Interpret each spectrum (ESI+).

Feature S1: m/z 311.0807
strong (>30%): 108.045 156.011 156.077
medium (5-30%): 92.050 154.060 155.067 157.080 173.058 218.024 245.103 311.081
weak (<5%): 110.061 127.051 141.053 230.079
[M+H]+, C12H14N4O4S, COc1cc(NS(=O)(=O)c2ccc(N)cc2)nc(OC)n1, Sulfadimethoxine [level 2] The spectrum does not separate it from Sulfadoxine (COc1ncnc(NS(=O)(=O)c2ccc(N)cc2)c1OC). Retention 4.4 min.
Peak assignments: m/z 311.081 C12H15N4O4S+ (precursor); m/z 245.103 C12H13N4O2+ (H2O2S lost); m/z 218.024 C6H8N3O4S+ (C6H7N lost); m/z 156.077 C6H10N3O2+; m/z 156.011 C6H6NO2S+; m/z 127.051 C5H7N2O2+; m/z 108.045 C6H6NO+; m/z 92.050 C6H6N+

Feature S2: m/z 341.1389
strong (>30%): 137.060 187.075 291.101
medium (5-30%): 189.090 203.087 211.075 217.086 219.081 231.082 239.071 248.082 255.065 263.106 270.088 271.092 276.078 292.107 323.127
Composition C20H21O5+; not identified further. Estimated probability 1.00. Retention 4.7 min.
Peak assignments: m/z 323.127 C20H19O4+ (H2O lost); m/z 291.101 C19H15O3+ (CH6O2 lost); m/z 276.078 C18H12O3+•; m/z 263.106 C18H15O2+ (C2H6O3 lost); m/z 255.065 C15H11O4+ (C5H10O lost); m/z 248.082 C17H12O2+•; m/z 239.071 C15H11O3+; m/z 219.081 C16H11O+; m/z 217.086 C13H13O3+; m/z 211.075 C14H11O2+; m/z 187.075 C12H11O2+; m/z 137.060 C8H9O2+

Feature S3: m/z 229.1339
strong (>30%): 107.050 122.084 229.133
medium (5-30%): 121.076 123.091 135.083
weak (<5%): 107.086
C14H17N2O+; most likely C14H16N2O as [M+H]+. No structure assigned. Estimated probability 0.97. Retention 4.5 min.
Peak assignments: m/z 229.133 C14H17N2O+ (precursor); m/z 123.091 C7H11N2+; m/z 122.084 C7H10N2+•; m/z 121.076 C7H9N2+; m/z 107.050 C7H7O+

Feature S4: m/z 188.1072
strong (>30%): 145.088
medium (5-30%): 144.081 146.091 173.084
C12H14NO+; most likely C12H13NO as [M+H]+. No structure assigned. Estimated probability 0.96. Retention 4.7 min.
Peak assignments: m/z 173.084 C11H11NO+•; m/z 145.088 C10H11N+•; m/z 144.081 C10H10N+ (C2H4O lost)

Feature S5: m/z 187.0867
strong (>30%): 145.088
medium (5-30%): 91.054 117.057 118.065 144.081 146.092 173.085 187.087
Composition C11H11N2O+; not identified further. Estimated probability 0.98. Retention 4.2 min.
Peak assignments: m/z 187.087 C11H11N2O+ (precursor); m/z 145.088 C10H11N+•; m/z 144.081 C10H10N+ (HNCO lost); m/z 118.065 C8H8N+ (C3H3NO lost); m/z 91.054 C7H7+ (C4H4N2O lost)

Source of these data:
Source given for the study: food metagenome
MS platform: maXis
Setting: solid material, frozen
Food category: food_source_plant
Extract: ethanol-water (19:1)
Method: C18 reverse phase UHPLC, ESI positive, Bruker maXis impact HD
Material: Sesame_oil
Title: GFOP - Food - Beverage - Data set 1
MassIVE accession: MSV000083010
